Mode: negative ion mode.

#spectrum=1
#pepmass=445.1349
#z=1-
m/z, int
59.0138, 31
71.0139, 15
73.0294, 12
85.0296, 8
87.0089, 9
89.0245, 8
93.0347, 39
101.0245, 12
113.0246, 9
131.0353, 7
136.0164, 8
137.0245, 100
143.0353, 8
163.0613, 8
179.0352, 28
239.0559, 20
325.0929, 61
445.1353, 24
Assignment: Likely formula C19H26O12 ([M-H]-, ion C19H25O12-). CE 27.5.
Peak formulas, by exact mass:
  59.0138: C2H3O2-
  71.0139: C3H3O2-
  73.0294: C3H5O2-
  85.0296: C4H5O2-
  87.0089: C3H3O3-
  89.0245: C3H5O3-
  93.0347: C6H5O-
  101.0245: C4H5O3-
  113.0246: C5H5O3-
  131.0353: C5H7O4-
  137.0245: C7H5O3-
  143.0353: C6H7O4-
  163.0613: C6H11O5-
  179.0352: C9H7O4-
  239.0559: C11H11O6-
  325.0929: C15H17O8-
  445.1353: C19H25O12- (precursor)
Possible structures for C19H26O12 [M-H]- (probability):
  CC1OC(OCC2OC(O)C(O)C(O)C2O)C(O)C(O)C1OC(=O)c1ccc(O)cc1 (in silico) (0.12)
  CC1OC(OCC2OC(O)C(O)C(O)C2O)C(OC(=O)c2ccc(O)cc2)C(O)C1O (in silico) (0.06)
  other (0.82)

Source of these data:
Study organism: Nephrolepis auriculata
MS platform: Q Exactive
Title: Reference metabolome of Nephrolepis auriculata, several tissues, redundant spectra removed
